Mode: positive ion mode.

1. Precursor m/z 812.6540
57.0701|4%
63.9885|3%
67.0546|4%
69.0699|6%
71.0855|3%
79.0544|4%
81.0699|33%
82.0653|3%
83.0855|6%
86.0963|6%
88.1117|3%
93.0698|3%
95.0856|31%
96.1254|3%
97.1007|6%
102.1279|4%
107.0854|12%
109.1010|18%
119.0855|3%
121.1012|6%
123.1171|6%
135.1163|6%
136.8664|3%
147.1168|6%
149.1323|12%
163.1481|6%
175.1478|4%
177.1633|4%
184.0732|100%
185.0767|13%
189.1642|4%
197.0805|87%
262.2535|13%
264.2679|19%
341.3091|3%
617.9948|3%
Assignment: Formula only (level 4): ion C47H91NO7P+; adduct uncertain. RT 25.8 min. Energy setting: 27.5.
Annotated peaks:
- 57.0701: C4H9+
- 69.0699: C5H9+
- 79.0544: C6H7+
- 81.0699: C6H9+
- 83.0855: C6H11+
- 86.0963: C5H12N+
- 95.0856: C7H11+
- 97.1007: C7H13+
- 107.0854: C8H11+
- 109.1010: C8H13+
- 121.1012: C9H13+
- 123.1171: C9H15+
- 135.1163: C10H15+
- 147.1168: C11H15+
- 149.1323: C11H17+
- 163.1481: C12H19+
- 189.1642: C14H21+
- 197.0805: C10H13O4+
- 262.2535: C18H32N+
- 264.2679: C18H34N+

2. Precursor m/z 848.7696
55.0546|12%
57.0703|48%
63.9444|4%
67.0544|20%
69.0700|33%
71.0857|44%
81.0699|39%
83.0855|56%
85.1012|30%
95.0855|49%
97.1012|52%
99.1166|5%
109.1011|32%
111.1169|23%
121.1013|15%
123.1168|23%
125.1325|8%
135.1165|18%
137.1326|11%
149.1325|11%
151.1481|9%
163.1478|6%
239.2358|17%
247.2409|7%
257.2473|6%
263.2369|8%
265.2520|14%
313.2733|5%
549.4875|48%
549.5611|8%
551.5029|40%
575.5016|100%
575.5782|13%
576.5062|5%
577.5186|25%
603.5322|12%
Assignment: triacylglycerol; TG 50:2; C53H98O6; [M+NH4]+. Sum composition; the individual chains are not resolved. RT 25.8 min. Energy setting: 27.5.
Annotated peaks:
- 55.0546: C4H7+
- 57.0703: C4H9+
- 67.0544: C5H7+
- 69.0700: C5H9+
- 71.0857: C5H11+
- 81.0699: C6H9+
- 83.0855: C6H11+
- 85.1012: C6H13+
- 95.0855: C7H11+
- 97.1012: C7H13+
- 99.1166: C7H15+
- 109.1011: C8H13+
- 111.1169: C8H15+
- 121.1013: C9H13+
- 123.1168: C9H15+
- 125.1325: C9H17+
- 135.1165: C10H15+
- 137.1326: C10H17+
- 149.1325: C11H17+
- 151.1481: C11H19+
- 163.1478: C12H19+
- 239.2358: C16H31O+
- 247.2409: C18H31+
- 257.2473: C16H33O2+
- 263.2369: C18H31O+
- 265.2520: C18H33O+
- 313.2733: C19H37O3+
- 549.4875: C35H65O4+
- 549.5611: C37H73O2+
- 551.5029: C35H67O4+
- 575.5016: C37H67O4+
- 575.5782: C39H75O2+
- 577.5186: C37H69O4+
- 603.5322: C39H71O4+

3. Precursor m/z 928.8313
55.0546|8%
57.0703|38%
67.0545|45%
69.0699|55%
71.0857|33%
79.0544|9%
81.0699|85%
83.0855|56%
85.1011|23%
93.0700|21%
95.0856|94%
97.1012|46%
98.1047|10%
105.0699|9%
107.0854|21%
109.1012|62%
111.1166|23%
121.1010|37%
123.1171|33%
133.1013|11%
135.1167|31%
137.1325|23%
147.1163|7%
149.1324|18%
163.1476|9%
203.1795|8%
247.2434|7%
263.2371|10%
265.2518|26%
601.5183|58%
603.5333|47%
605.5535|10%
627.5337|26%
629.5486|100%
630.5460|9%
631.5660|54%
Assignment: triacylglycerol; TG 56:4; C59H106O6; [M+NH4]+. RT 25.9 min. Energy setting: 27.5.
Annotated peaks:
- 55.0546: C4H7+
- 57.0703: C4H9+
- 67.0545: C5H7+
- 69.0699: C5H9+
- 71.0857: C5H11+
- 79.0544: C6H7+
- 81.0699: C6H9+
- 83.0855: C6H11+
- 85.1011: C6H13+
- 93.0700: C7H9+
- 95.0856: C7H11+
- 97.1012: C7H13+
- 105.0699: C8H9+
- 107.0854: C8H11+
- 109.1012: C8H13+
- 111.1166: C8H15+
- 121.1010: C9H13+
- 123.1171: C9H15+
- 133.1013: C10H13+
- 135.1167: C10H15+
- 137.1325: C10H17+
- 147.1163: C11H15+
- 149.1324: C11H17+
- 163.1476: C12H19+
- 203.1795: C15H23+
- 263.2371: C18H31O+
- 265.2518: C18H33O+
- 601.5183: C39H69O4+
- 603.5333: C39H71O4+
- 627.5337: C41H71O4+
- 629.5486: C41H73O4+
- 630.5460: C40H72NO4+
- 631.5660: C41H75O4+

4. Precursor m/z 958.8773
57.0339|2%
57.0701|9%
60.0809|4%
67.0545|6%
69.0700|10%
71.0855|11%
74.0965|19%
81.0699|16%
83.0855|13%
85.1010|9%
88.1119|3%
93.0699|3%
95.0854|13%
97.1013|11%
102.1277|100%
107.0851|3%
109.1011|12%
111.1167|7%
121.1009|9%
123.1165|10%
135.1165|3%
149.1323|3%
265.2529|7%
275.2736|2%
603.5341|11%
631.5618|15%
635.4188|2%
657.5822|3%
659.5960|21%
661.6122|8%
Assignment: Ion formula C61H116NO6+; adduct and structure open. Likely class: Glycerolipids. RT 25.8 min. Energy setting: 27.5.
Annotated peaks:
- 57.0701: C4H9+
- 67.0545: C5H7+
- 69.0700: C5H9+
- 71.0855: C5H11+
- 81.0699: C6H9+
- 83.0855: C6H11+
- 85.1010: C6H13+
- 95.0854: C7H11+
- 97.1013: C7H13+
- 109.1011: C8H13+
- 111.1167: C8H15+
- 121.1009: C9H13+
- 123.1165: C9H15+
- 265.2529: C18H33O+
- 603.5341: C39H71O4+
- 659.5960: C43H79O4+
- 661.6122: C43H81O4+

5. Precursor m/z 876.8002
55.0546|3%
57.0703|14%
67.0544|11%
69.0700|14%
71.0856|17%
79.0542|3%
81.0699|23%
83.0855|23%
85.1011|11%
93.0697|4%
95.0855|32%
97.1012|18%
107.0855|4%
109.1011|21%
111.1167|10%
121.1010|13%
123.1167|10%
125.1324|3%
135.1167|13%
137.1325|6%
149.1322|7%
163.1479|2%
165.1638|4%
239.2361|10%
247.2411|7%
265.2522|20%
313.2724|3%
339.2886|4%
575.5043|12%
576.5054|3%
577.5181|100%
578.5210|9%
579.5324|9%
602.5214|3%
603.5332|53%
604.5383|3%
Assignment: [M+NH4]+ of TG 52:2, C55H102O6 (rule-based lipid annotation). Sum composition; the individual chains are not resolved. RT 25.9 min. Energy setting: 27.5.
Annotated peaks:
- 57.0703: C4H9+
- 67.0544: C5H7+
- 69.0700: C5H9+
- 71.0856: C5H11+
- 81.0699: C6H9+
- 83.0855: C6H11+
- 85.1011: C6H13+
- 95.0855: C7H11+
- 97.1012: C7H13+
- 107.0855: C8H11+
- 109.1011: C8H13+
- 111.1167: C8H15+
- 121.1010: C9H13+
- 123.1167: C9H15+
- 135.1167: C10H15+
- 137.1325: C10H17+
- 149.1322: C11H17+
- 165.1638: C12H21+
- 239.2361: C16H31O+
- 247.2411: C18H31+
- 265.2522: C18H33O+
- 575.5043: C37H67O4+
- 577.5181: C37H69O4+
- 579.5324: C37H71O4+
- 603.5332: C39H71O4+

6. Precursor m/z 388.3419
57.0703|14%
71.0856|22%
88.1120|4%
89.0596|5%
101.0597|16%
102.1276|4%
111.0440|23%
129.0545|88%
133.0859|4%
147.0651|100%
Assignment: Ion formula C22H46NO4+; adduct and structure open. RT 25.9 min. Energy setting: 27.5.
Annotated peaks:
- 57.0703: C4H9+
- 71.0856: C5H11+
- 101.0597: C5H9O2+
- 111.0440: C6H7O2+
- 129.0545: C6H9O3+
- 147.0651: C6H11O4+

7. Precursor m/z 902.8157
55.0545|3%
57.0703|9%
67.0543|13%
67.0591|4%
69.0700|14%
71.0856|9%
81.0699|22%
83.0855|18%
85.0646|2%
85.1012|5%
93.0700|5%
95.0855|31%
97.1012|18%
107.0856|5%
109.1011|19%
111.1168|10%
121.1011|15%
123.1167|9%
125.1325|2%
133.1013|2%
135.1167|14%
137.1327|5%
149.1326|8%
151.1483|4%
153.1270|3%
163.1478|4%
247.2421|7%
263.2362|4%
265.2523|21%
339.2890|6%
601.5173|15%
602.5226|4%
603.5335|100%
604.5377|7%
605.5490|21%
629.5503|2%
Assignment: triacylglycerol; TG 54:3; C57H104O6; [M+NH4]+. Sum composition; the individual chains are not resolved. RT 26.0 min. Energy setting: 27.5.
Annotated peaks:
- 57.0703: C4H9+
- 67.0543: C5H7+
- 69.0700: C5H9+
- 71.0856: C5H11+
- 81.0699: C6H9+
- 83.0855: C6H11+
- 85.1012: C6H13+
- 93.0700: C7H9+
- 95.0855: C7H11+
- 97.1012: C7H13+
- 107.0856: C8H11+
- 109.1011: C8H13+
- 111.1168: C8H15+
- 121.1011: C9H13+
- 123.1167: C9H15+
- 135.1167: C10H15+
- 137.1327: C10H17+
- 149.1326: C11H17+
- 163.1478: C12H19+
- 247.2421: C18H31+
- 265.2523: C18H33O+
- 339.2890: C21H39O3+
- 601.5173: C39H69O4+
- 603.5335: C39H71O4+
- 605.5490: C39H73O4+

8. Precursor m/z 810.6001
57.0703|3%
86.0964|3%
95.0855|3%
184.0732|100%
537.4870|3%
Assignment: Level 3: PC 38:4 | C46H84NO8P | [M+H]+. RT 25.9 min. Energy setting: 27.5.

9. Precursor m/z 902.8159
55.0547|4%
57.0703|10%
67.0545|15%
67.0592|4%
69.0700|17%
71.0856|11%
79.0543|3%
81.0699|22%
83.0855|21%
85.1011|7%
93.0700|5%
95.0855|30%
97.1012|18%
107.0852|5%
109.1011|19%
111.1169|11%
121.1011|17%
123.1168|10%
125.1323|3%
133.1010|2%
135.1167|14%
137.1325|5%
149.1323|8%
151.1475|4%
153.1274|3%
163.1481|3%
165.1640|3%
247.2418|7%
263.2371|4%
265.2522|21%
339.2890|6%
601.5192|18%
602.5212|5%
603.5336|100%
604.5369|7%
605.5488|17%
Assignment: Level 3: TG 54:3 | C57H104O6 | [M+NH4]+. RT 25.8 min. Energy setting: 27.5.
Annotated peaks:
- 55.0547: C4H7+
- 57.0703: C4H9+
- 67.0545: C5H7+
- 69.0700: C5H9+
- 71.0856: C5H11+
- 81.0699: C6H9+
- 83.0855: C6H11+
- 85.1011: C6H13+
- 93.0700: C7H9+
- 95.0855: C7H11+
- 97.1012: C7H13+
- 107.0852: C8H11+
- 109.1011: C8H13+
- 111.1169: C8H15+
- 121.1011: C9H13+
- 123.1168: C9H15+
- 135.1167: C10H15+
- 137.1325: C10H17+
- 149.1323: C11H17+
- 151.1475: C11H19+
- 247.2418: C18H31+
- 263.2371: C18H31O+
- 265.2522: C18H33O+
- 339.2890: C21H39O3+
- 601.5192: C39H69O4+
- 603.5336: C39H71O4+
- 605.5488: C39H73O4+

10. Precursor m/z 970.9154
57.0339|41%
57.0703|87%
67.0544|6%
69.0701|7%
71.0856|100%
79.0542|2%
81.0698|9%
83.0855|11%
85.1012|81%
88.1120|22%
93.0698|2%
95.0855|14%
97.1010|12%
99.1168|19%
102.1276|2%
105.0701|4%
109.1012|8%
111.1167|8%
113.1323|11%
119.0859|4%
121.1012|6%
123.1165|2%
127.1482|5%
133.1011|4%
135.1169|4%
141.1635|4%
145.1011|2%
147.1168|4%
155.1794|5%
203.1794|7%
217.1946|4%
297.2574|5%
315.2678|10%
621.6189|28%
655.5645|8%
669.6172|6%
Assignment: Ion formula C63H120NO5+; adduct and structure open. This ion alone may not settle the call. RT 25.9 min. Energy setting: 27.5.
Annotated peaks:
- 57.0339: C3H5O+
- 57.0703: C4H9+
- 67.0544: C5H7+
- 69.0701: C5H9+
- 71.0856: C5H11+
- 81.0698: C6H9+
- 83.0855: C6H11+
- 85.1012: C6H13+
- 88.1120: C5H14N+
- 95.0855: C7H11+
- 97.1010: C7H13+
- 99.1168: C7H15+
- 109.1012: C8H13+
- 111.1167: C8H15+
- 113.1323: C8H17+
- 119.0859: C9H11+
- 121.1012: C9H13+
- 127.1482: C9H19+
- 133.1011: C10H13+
- 135.1169: C10H15+
- 141.1635: C10H21+
- 155.1794: C11H23+
- 203.1794: C15H23+
- 217.1946: C16H25+
- 297.2574: C22H33+
- 315.2678: C22H35O+
- 621.6189: C41H81O3+
- 669.6172: C45H81O3+

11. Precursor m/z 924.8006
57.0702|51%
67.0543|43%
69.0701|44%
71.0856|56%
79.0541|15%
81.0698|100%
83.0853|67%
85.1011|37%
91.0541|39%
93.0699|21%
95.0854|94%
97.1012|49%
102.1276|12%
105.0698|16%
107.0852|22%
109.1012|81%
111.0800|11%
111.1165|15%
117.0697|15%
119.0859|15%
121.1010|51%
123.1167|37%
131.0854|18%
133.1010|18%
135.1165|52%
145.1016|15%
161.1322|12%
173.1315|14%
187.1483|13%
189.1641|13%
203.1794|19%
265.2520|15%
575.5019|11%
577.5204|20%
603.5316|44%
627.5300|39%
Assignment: Ion formula C59H106NO6+; adduct and structure open. RT 25.9 min. Energy setting: 27.5.
Annotated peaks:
- 57.0702: C4H9+
- 67.0543: C5H7+
- 69.0701: C5H9+
- 71.0856: C5H11+
- 79.0541: C6H7+
- 81.0698: C6H9+
- 83.0853: C6H11+
- 85.1011: C6H13+
- 91.0541: C7H7+
- 93.0699: C7H9+
- 95.0854: C7H11+
- 97.1012: C7H13+
- 105.0698: C8H9+
- 107.0852: C8H11+
- 109.1012: C8H13+
- 111.0800: C7H11O+
- 111.1165: C8H15+
- 117.0697: C9H9+
- 119.0859: C9H11+
- 121.1010: C9H13+
- 123.1167: C9H15+
- 131.0854: C10H11+
- 133.1010: C10H13+
- 135.1165: C10H15+
- 145.1016: C11H13+
- 161.1322: C12H17+
- 173.1315: C13H17+
- 187.1483: C14H19+
- 189.1641: C14H21+
- 203.1794: C15H23+
- 265.2520: C18H33O+
- 575.5019: C37H67O4+
- 577.5204: C37H69O4+
- 603.5316: C39H71O4+

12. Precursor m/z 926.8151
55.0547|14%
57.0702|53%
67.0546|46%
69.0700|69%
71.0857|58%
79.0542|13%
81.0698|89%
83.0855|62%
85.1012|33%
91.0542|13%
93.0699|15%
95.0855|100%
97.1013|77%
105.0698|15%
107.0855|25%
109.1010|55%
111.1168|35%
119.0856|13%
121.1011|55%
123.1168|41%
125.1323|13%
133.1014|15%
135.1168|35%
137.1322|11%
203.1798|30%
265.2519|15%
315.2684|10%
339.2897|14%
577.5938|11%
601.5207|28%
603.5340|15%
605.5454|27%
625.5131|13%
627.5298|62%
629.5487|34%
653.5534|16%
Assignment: Lipid: TG 56:5 (C59H104O6, [M+NH4]+). Only the total of carbons and double bonds is known. RT 25.9 min. Energy setting: 27.5.
Annotated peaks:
- 55.0547: C4H7+
- 57.0702: C4H9+
- 67.0546: C5H7+
- 69.0700: C5H9+
- 71.0857: C5H11+
- 79.0542: C6H7+
- 81.0698: C6H9+
- 83.0855: C6H11+
- 85.1012: C6H13+
- 91.0542: C7H7+
- 93.0699: C7H9+
- 95.0855: C7H11+
- 97.1013: C7H13+
- 105.0698: C8H9+
- 107.0855: C8H11+
- 109.1010: C8H13+
- 111.1168: C8H15+
- 119.0856: C9H11+
- 121.1011: C9H13+
- 123.1168: C9H15+
- 125.1323: C9H17+
- 133.1014: C10H13+
- 135.1168: C10H15+
- 137.1322: C10H17+
- 203.1798: C15H23+
- 265.2519: C18H33O+
- 315.2684: C22H35O+
- 339.2897: C21H39O3+
- 577.5938: C39H77O2+
- 601.5207: C39H69O4+
- 603.5340: C39H71O4+
- 629.5487: C41H73O4+

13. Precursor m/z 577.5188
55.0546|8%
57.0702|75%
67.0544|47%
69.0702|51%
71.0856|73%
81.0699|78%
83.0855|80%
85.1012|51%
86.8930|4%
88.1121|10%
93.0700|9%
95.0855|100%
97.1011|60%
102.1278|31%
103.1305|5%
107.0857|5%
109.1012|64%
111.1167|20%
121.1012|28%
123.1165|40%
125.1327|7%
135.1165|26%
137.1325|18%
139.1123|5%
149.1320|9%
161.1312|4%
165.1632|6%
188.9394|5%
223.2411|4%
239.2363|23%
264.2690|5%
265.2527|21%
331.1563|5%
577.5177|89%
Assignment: Ion formula C37H69O4+; adduct and structure open. Likely class: Glycerolipids. RT 25.8 min. Energy setting: 27.5.
Annotated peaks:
- 55.0546: C4H7+
- 57.0702: C4H9+
- 67.0544: C5H7+
- 69.0702: C5H9+
- 71.0856: C5H11+
- 81.0699: C6H9+
- 83.0855: C6H11+
- 85.1012: C6H13+
- 93.0700: C7H9+
- 95.0855: C7H11+
- 97.1011: C7H13+
- 107.0857: C8H11+
- 109.1012: C8H13+
- 111.1167: C8H15+
- 121.1012: C9H13+
- 123.1165: C9H15+
- 125.1327: C9H17+
- 135.1165: C10H15+
- 137.1325: C10H17+
- 139.1123: C9H15O+
- 149.1320: C11H17+
- 165.1632: C12H21+
- 223.2411: C16H31+
- 239.2363: C16H31O+
- 265.2527: C18H33O+
- 577.5177: precursor

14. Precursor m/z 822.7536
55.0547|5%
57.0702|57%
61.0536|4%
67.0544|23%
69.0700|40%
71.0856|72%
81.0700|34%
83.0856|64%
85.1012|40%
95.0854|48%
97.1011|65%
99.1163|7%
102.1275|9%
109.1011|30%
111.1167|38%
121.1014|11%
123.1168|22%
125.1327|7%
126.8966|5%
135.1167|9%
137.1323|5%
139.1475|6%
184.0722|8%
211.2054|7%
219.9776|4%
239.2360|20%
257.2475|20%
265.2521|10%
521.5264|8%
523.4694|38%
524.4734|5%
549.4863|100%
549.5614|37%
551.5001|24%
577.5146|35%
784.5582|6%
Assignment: Level 3: TG 48:1 | C51H96O6 | [M+NH4]+. RT 25.9 min. Energy setting: 27.5.
Annotated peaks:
- 55.0547: C4H7+
- 57.0702: C4H9+
- 67.0544: C5H7+
- 69.0700: C5H9+
- 71.0856: C5H11+
- 81.0700: C6H9+
- 83.0856: C6H11+
- 85.1012: C6H13+
- 95.0854: C7H11+
- 97.1011: C7H13+
- 99.1163: C7H15+
- 102.1275: C6H16N+
- 109.1011: C8H13+
- 111.1167: C8H15+
- 121.1014: C9H13+
- 123.1168: C9H15+
- 125.1327: C9H17+
- 135.1167: C10H15+
- 137.1323: C10H17+
- 139.1475: C10H19+
- 211.2054: C14H27O+
- 239.2360: C16H31O+
- 257.2475: C16H33O2+
- 265.2521: C18H33O+
- 523.4694: C33H63O4+
- 549.4863: C35H65O4+
- 549.5614: C37H73O2+

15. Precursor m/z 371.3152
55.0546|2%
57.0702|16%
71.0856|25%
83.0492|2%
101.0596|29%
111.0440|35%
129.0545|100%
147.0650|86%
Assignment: Level 2: Di(2-ethylhexyl) adipate | C22H42O4 | [M+H]+ | CCCCC(CC)COC(=O)CCCCC(=O)OCC(CC)CCCC. RT 25.9 min. Energy setting: 27.5.
Annotated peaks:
- 55.0546: C4H7+
- 57.0702: C4H9+ from *CCCC
- 71.0856: C5H11+
- 101.0596: C5H9O2+
- 111.0440: C6H7O2+
- 129.0545: C6H9O3+
- 147.0650: C6H11O4+

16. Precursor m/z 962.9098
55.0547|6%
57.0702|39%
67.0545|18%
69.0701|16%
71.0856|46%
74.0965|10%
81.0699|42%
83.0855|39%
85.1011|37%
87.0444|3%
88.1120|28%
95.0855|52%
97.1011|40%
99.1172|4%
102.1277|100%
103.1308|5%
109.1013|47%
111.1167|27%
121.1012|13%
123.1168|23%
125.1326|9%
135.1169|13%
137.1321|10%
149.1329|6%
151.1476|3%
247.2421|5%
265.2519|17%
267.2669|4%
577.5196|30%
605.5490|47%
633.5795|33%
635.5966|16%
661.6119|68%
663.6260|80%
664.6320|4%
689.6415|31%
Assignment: Ion formula C61H120NO6+; adduct and structure open. Likely class: Glycerolipids. RT 25.9 min. Energy setting: 27.5.
Annotated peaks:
- 55.0547: C4H7+
- 57.0702: C4H9+
- 67.0545: C5H7+
- 69.0701: C5H9+
- 71.0856: C5H11+
- 81.0699: C6H9+
- 83.0855: C6H11+
- 85.1011: C6H13+
- 95.0855: C7H11+
- 97.1011: C7H13+
- 109.1013: C8H13+
- 111.1167: C8H15+
- 121.1012: C9H13+
- 123.1168: C9H15+
- 125.1326: C9H17+
- 135.1169: C10H15+
- 137.1321: C10H17+
- 149.1329: C11H17+
- 247.2421: C18H31+
- 265.2519: C18H33O+
- 267.2669: C18H35O+
- 577.5196: C37H69O4+
- 605.5490: C39H73O4+
- 633.5795: C41H77O4+
- 635.5966: C41H79O4+
- 661.6119: C43H81O4+
- 663.6260: C43H83O4+
- 689.6415: C45H85O4+

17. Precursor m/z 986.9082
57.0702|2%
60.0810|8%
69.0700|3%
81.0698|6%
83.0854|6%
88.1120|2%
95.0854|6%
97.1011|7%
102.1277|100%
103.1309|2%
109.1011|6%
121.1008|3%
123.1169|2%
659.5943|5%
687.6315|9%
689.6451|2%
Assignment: Ion formula C63H120NO6+; adduct and structure open. Likely class: Glycerolipids. RT 25.8 min. Energy setting: 27.5.
Annotated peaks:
- 81.0698: C6H9+
- 83.0854: C6H11+
- 95.0854: C7H11+
- 97.1011: C7H13+
- 109.1011: C8H13+
- 659.5943: C43H79O4+

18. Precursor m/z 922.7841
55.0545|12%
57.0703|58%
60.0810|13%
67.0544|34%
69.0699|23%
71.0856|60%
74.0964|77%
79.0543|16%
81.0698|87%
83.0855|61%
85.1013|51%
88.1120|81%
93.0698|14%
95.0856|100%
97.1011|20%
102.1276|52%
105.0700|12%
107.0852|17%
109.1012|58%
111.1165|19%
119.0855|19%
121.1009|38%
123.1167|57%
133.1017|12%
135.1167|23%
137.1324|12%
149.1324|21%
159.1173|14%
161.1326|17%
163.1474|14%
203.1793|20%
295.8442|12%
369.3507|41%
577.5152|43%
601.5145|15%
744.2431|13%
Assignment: Ion formula C59H104NO6+; adduct and structure open. RT 25.9 min. Energy setting: 27.5.
Annotated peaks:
- 55.0545: C4H7+
- 57.0703: C4H9+
- 67.0544: C5H7+
- 69.0699: C5H9+
- 71.0856: C5H11+
- 79.0543: C6H7+
- 81.0698: C6H9+
- 83.0855: C6H11+
- 85.1013: C6H13+
- 93.0698: C7H9+
- 95.0856: C7H11+
- 97.1011: C7H13+
- 105.0700: C8H9+
- 107.0852: C8H11+
- 109.1012: C8H13+
- 111.1165: C8H15+
- 119.0855: C9H11+
- 121.1009: C9H13+
- 123.1167: C9H15+
- 133.1017: C10H13+
- 135.1167: C10H15+
- 137.1324: C10H17+
- 149.1324: C11H17+
- 159.1173: C12H15+
- 161.1326: C12H17+
- 163.1474: C12H19+
- 203.1793: C15H23+
- 369.3507: C27H45+

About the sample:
Instrument: Thermo Q Exactive Orbitrap
Study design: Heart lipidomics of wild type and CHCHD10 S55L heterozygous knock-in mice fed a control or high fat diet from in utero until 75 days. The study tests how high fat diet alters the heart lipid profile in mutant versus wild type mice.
Sample metadata: method: positive mode; run type: pooled QC; chromatography: Reversed phase; Imtakt Cadenza CD-C18 (150 x 2.1mm, 3um); sample source: Heart; treatment: High Fat Diet
Data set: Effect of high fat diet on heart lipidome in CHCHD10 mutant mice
